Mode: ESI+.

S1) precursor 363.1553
<345.144, 19> <331.130, 10>[C17H19N2O5+ (loss of CH4O)] <307.129, 8>[C15H19N2O5+ (loss of C3H4O)] <289.119, 17>[C15H17N2O4+ (loss of C3H6O2)] <244.097, 7>[C14H14NO3+] <206.081, 38>[C11H12NO3+] <204.066, 100>[C11H10NO3+] <190.050, 9>[C10H8NO3+] <172.039, 55>[C10H6NO2+] <162.055, 10>[C9H8NO2+] <148.039, 7>[C8H6NO2+] <146.060, 10>[C9H8NO+] <144.045, 10>[C9H6NO+] <140.071, 65>[C7H10NO2+] <122.060, 44>[C7H8NO+] <120.081, 6>[C8H10N+] <94.066, 20>[C6H8N+] <69.071, 10>[C5H9+]
Result: Ion formula C18H23N2O6+; adduct and structure open. Confidence 0.98. Energy setting: 27.5.

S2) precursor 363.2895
<363.290, 100>[C23H39O3+ (precursor)] <331.264, 4>[C22H35O2+ (loss of CH4O)] <307.227, 7>[C19H31O3+ (loss of C4H8)] <179.143, 12>[C12H19O+] <137.096, 4>[C9H13O+] <135.081, 4>[C9H11O+] <123.081, 55>[C8H11O+] <121.101, 4>[C9H13+] <119.086, 4>[C9H11+] <109.102, 4>[C8H13+] <109.065, 8>[C7H9O+] <107.086, 5>[C8H11+] <95.086, 9>[C7H11+] <93.070, 6>[C7H9+] <81.071, 10>[C6H9+] <69.071, 9>[C5H9+] <67.055, 6>[C5H7+] <55.055, 5>[C4H7+]
Result: C23H39O3+; most likely C23H38O3 as [M+H]+. No structure assigned. Confidence 0.73. Energy setting: 27.5.
Possible structures for C23H38O3 [M+H]+ (probability): methyl 11-(3,4-dimethyl-5-pentylfuran-2-yl)undec-10-enoate, CCCCCc1oc(C=CCCCCCCCCC(=O)OC)c(C)c1C: 0.29; something else: 0.71

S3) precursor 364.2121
<364.212, 26>[C20H30NO5+ (precursor)] <346.201, 11>[C20H28NO4+ (loss of H2O)] <320.186, 5>[C18H26NO4+ (loss of C2H4O)] <302.175, 100>[C18H24NO3+ (loss of C2H6O2)] <273.136, 13>[C16H19NO3+•] <205.110, 3> <204.102, 3> <177.079, 6> <176.107, 6>[C11H14NO+] <176.071, 3> <147.068, 6> <97.065, 5>[C6H9O+]
Result: C20H30NO5+; most likely C20H29NO5 as [M+H]+. No structure assigned. Confidence 0.86. Energy setting: 27.5.

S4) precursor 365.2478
<365.248, 100>[C25H33O2+ (precursor)] <347.236, 27>[C25H31O+ (loss of H2O)] <195.117, 19>[C15H15+] <185.133, 47>[C14H17+] <183.118, 19>[C14H15+] <171.117, 22>[C13H15+] <159.117, 22>[C12H15+] <157.101, 48>[C12H13+] <145.101, 25>[C11H13+] <143.085, 28>[C11H11+] <119.086, 34>[C9H11+] <107.086, 27>[C8H11+] <105.070, 32>[C8H9+] <95.086, 26>[C7H11+] <95.050, 31>[C6H7O+] <93.070, 21>[C7H9+] <91.055, 21>[C7H7+] <67.055, 22>[C5H7+]
Result: Ion formula C25H33O2+; adduct and structure open. Confidence 1.00. Energy setting: 27.5.

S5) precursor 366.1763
<234.134, 100>[C10H20NO5+] <216.123, 13>[C10H18NO4+] <198.113, 16>[C10H16NO3+] <138.092, 9>[C8H12NO+] <116.034, 5>[C4H6NO3+] <109.065, 11>[C7H9O+] <99.081, 5>[C6H11O+] <98.024, 9>[C4H4NO2+] <90.056, 53>[C3H8NO2+] <83.086, 3> <81.071, 8>[C6H9+] <72.045, 9>[C3H6NO+]
Result: C15H28NO9+; most likely C15H27NO9 as [M+H]+. No structure assigned. Confidence 0.97. Energy setting: 27.5.

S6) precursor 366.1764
<234.134, 100>[C10H20NO5+] <216.123, 14>[C10H18NO4+] <198.113, 15>[C10H16NO3+] <156.102, 4> <138.092, 10>[C8H12NO+] <116.035, 6>[C4H6NO3+] <109.065, 10>[C7H9O+] <99.081, 3> <98.024, 7>[C4H4NO2+] <90.056, 58>[C3H8NO2+] <83.086, 4> <81.071, 12>[C6H9+] <72.045, 8>[C3H6NO+] <55.055, 3>
Result: C15H28NO9+; most likely C15H27NO9 as [M+H]+. No structure assigned. Confidence 0.96. Energy setting: 27.5.

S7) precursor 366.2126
<190.050, 6>[C10H8NO3+] <187.133, 47>[C10H19O3+] <169.123, 62>[C10H17O2+] <162.055, 7>[C9H8NO2+] <151.112, 100>[C10H15O+] <133.101, 90>[C10H13+] <123.117, 8>[C9H15+] <109.102, 41>[C8H13+] <107.086, 25>[C8H11+] <105.070, 23>[C8H9+] <93.071, 10>[C7H9+] <91.055, 18>[C7H7+] <86.097, 5> <85.029, 8>[C4H5O2+] <81.071, 13>[C6H9+] <79.055, 5>[C6H7+] <67.055, 13>[C5H7+] <60.045, 9>
Result: Ion formula C16H32NO8+; adduct and structure open. Confidence 1.00. Energy setting: 27.5.

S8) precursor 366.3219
<349.297, 25>[C19H41O5+ (loss of NH3)] <243.232, 3> <209.138, 4> <199.206, 15>[C13H27O+] <195.123, 11>[C8H19O5+] <191.128, 5>[C9H19O4+] <151.097, 13>[C6H15O4+] <141.164, 13>[C10H21+] <133.086, 24> <107.071, 3> <99.118, 13>[C7H15+] <89.060, 36> <85.102, 95>[C6H13+] <83.086, 3> <71.086, 100>[C5H11+] <59.050, 14>[C3H7O+] <57.071, 93>[C4H9+] <55.055, 4>[C4H7+]
Result: C19H44NO5+; most likely C19H40O5 as [M+NH4]+. No structure assigned. Confidence 0.95. Energy setting: 27.5.

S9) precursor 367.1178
<367.117, 100>[C21H19O6+ (precursor)] <352.095, 6>[C20H16O6+•] <337.071, 27>[C19H13O6+ (loss of C2H6)] <323.091, 7> <311.092, 27>[C18H15O5+ (loss of C3H4O)] <281.045, 12>[C16H9O5+ (loss of C5H10O)] <275.201, 12> <250.063, 11>[C16H10O3+•] <183.029, 13>[C8H7O5+] <169.013, 10>[C7H5O5+] <168.006, 6>[C7H4O5+•] <107.086, 8>[C8H11+] <105.070, 6>[C8H9+] <97.065, 6>[C6H9O+] <93.070, 6>[C7H9+] <81.071, 6>[C6H9+] <79.055, 6>[C6H7+] <67.055, 7>[C5H7+]
Result: Tentative composition C21H19O6+. Confidence 0.83. Energy setting: 27.5.

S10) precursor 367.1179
<367.118, 100>[C21H19O6+ (precursor)] <352.094, 7>[C20H16O6+•] <351.087, 5>[C20H15O6+ (loss of CH4)] <337.071, 36>[C19H13O6+ (loss of C2H6)] <334.084, 4>[C20H14O5+•] <325.072, 2>[C18H13O6+ (loss of C3H6)] <319.060, 3>[C19H11O5+ (loss of C2H8O)] <310.047, 4>[C17H10O6+•] <309.076, 2>[C18H13O5+ (loss of C3H6O)] <211.076, 2>[C14H11O2+] <186.016, 3> <184.088, 5>[C13H12O+•] <183.081, 5>[C13H11O+] <183.029, 16>[C8H7O5+] <169.065, 2>[C12H9O+] <169.013, 13>[C7H5O5+] <168.006, 9>[C7H4O5+•] <97.065, 5>[C6H9O+]
Result: C21H19O6+; most likely C21H18O6 as [M+H]+. No structure assigned. Likely class: Isoflavonoids. Confidence 0.99. Energy setting: 27.5.

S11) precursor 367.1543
<367.155, 100>[C22H23O5+ (precursor)] <351.122, 2>[C21H19O5+ (loss of CH4)] <337.107, 10>[C20H17O5+ (loss of C2H6)] <323.092, 3>[C19H15O5+ (loss of C3H8)] <311.091, 8>[C18H15O5+ (loss of C4H8)] <309.076, 41>[C18H13O5+ (loss of C4H10)] <297.076, 16>[C17H13O5+ (loss of C5H10)] <296.068, 5>[C17H12O5+•] <294.053, 2> <268.073, 3> <177.055, 7>[C10H9O3+] <159.045, 4>[C10H7O2+] <147.044, 3>[C9H7O2+] <137.060, 4>[C8H9O2+] <97.066, 2>[C6H9O+] <91.055, 2>[C7H7+] <81.071, 3>[C6H9+] <69.071, 2>[C5H9+]
Result: Ion formula C22H23O5+; adduct and structure open. Confidence 1.00. Energy setting: 27.5.

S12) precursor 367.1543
<367.155, 100>[C22H23O5+ (precursor)] <352.131, 5>[C21H20O5+•] <351.123, 6>[C21H19O5+ (loss of CH4)] <334.120, 5>[C21H18O4+•] <312.099, 3>[C18H16O5+•] <311.091, 8>[C18H15O5+ (loss of C4H8)] <309.113, 4>[C19H17O4+ (loss of C3H6O)] <306.125, 21>[C20H18O3+•] <297.076, 11>[C17H13O5+ (loss of C5H10)] <295.060, 3>[C17H11O5+ (loss of C5H12)] <278.131, 3>[C19H18O2+•] <251.070, 6>[C16H11O3+] <250.063, 5>[C16H10O3+•] <223.075, 4>[C15H11O2+] <222.068, 4>[C15H10O2+•] <177.055, 3>[C10H9O3+] <147.044, 3>[C9H7O2+] <119.049, 3>[C8H7O+]
Result: Ion formula C22H23O5+; adduct and structure open. Confidence 0.99. Energy setting: 27.5.
